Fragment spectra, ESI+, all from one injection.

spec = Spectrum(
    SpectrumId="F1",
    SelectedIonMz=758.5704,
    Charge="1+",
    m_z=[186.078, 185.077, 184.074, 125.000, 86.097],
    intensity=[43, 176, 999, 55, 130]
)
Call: Lipid: PC 34:2 (C42H80NO8P, [M+H]+). Only the total of carbons and double bonds is known. Eluted at 541 s.
Assigned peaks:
  86.097 C5H12N+
  125.000 C2H6O4P+
  184.074 C5H15NO4P+

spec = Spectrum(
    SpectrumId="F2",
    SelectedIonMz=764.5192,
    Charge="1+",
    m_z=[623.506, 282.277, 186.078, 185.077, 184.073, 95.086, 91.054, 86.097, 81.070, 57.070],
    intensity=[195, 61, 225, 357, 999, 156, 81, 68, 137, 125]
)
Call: Ion formula C43H75NO8P+; adduct and structure open. Likely class: Glycerophospholipids. Confidence 0.95. Eluted at 524 s.
Assigned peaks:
  57.070 C4H9+
  81.070 C6H9+
  86.097 C5H12N+
  91.054 C7H7+
  95.086 C7H11+
  184.073 C5H15NO4P+
  623.506 C41H67O4+

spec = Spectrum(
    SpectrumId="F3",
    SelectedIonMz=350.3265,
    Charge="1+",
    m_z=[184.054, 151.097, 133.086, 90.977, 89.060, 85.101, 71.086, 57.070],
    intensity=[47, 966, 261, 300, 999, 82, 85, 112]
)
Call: Ion C19H44NO4+, likely [M+NH4]+ of C19H40O4; structure open. Likely class: Organooxygen compounds. Confidence 0.94. Eluted at 448 s.
Assigned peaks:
  57.070 C4H9+
  71.086 C5H11+
  85.101 C6H13+
  151.097 C6H15O4+
Chance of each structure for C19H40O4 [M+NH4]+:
  0.50 2-[2-(2-tridecoxyethoxy)ethoxy]ethanol, CCCCCCCCCCCCCOCCOCCOCCO
  0.09 2-[2-(2-tridecan-2-yloxyethoxy)ethoxy]ethanol, CCCCCCCCCCCC(C)OCCOCCOCCO
  0.41 other

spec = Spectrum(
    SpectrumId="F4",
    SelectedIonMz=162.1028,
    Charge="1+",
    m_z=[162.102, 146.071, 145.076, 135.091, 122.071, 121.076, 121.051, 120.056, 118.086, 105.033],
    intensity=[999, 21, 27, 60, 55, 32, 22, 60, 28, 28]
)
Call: Ion formula C9H12N3+; adduct and structure open. Confidence 0.98. Eluted at 432 s.
Assigned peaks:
  120.056 C6H6N3+ (C3H6 lost)
  121.076 C7H9N2+ (C2H3N lost)
  122.071 C6H8N3+ (C3H4 lost)
  135.091 C8H11N2+ (HCN lost)
  145.076 C9H9N2+ (NH3 lost)
  146.071 C8H8N3+ (CH4 lost)
  162.102 precursor

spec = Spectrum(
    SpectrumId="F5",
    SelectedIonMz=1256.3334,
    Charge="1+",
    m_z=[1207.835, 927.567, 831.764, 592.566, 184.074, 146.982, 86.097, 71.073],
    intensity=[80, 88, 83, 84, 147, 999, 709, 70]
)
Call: No annotation. Eluted at 500 s.

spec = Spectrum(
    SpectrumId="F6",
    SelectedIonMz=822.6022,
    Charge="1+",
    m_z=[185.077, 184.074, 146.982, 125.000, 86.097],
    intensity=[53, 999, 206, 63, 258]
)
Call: Best ion formula, uncertain: C47H85NO8P+. Eluted at 450 s.
Assigned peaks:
  86.097 C5H12N+
  125.000 C2H6O4P+
  184.074 C5H15NO4P+

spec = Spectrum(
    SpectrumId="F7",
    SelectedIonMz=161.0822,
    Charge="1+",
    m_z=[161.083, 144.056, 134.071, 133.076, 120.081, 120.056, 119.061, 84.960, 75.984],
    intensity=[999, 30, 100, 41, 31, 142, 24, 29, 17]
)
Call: Ion formula C8H9N4+; adduct and structure open. Confidence 1.00. Eluted at 432 s.
Assigned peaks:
  119.061 C7H7N2+ (CH2N2 lost)
  120.056 C6H6N3+ (C2H3N lost)
  134.071 C7H8N3+ (HCN lost)
  144.056 C8H6N3+ (NH3 lost)
  161.083 precursor

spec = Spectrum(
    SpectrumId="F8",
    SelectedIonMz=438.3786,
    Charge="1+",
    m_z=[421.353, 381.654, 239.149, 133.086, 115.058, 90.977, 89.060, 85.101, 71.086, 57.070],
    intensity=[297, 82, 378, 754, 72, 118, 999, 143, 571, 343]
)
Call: Ion C23H52NO6+, likely [M+NH4]+ of C23H48O6; structure open. Likely class: Organooxygen compounds. Confidence 0.97. Eluted at 436 s.
Assigned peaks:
  57.070 C4H9+
  71.086 C5H11+
  85.101 C6H13+
  239.149 C10H23O6+
  421.353 C23H49O6+ (NH3 lost)
Chance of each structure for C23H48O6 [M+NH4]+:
  0.30 2-[2-[2-[2-(2-tridecoxyethoxy)ethoxy]ethoxy]ethoxy]ethanol, CCCCCCCCCCCCCOCCOCCOCCOCCOCCO
  0.70 other

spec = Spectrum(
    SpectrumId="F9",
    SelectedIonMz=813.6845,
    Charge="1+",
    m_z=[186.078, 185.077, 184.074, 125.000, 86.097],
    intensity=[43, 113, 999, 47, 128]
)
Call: SM 42:2;O2, C47H93N2O6P, [M+H]+; sphingomyelin by its class-specific fragments. Eluted at 556 s.
Assigned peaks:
  86.097 C5H12N+
  125.000 C2H6O4P+
  184.074 C5H15NO4P+

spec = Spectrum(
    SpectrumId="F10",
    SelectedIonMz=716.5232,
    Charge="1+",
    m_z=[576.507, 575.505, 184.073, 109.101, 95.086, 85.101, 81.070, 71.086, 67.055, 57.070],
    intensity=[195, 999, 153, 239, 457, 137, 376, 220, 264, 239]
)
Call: Ion formula C39H75NO8P+; adduct and structure open. Likely class: Glycerophospholipids. Confidence 1.00. Eluted at 435 s.
Assigned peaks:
  57.070 C4H9+
  67.055 C5H7+
  71.086 C5H11+
  81.070 C6H9+
  85.101 C6H13+
  95.086 C7H11+
  109.101 C8H13+
  184.073 C5H15NO4P+
  575.505 C37H67O4+
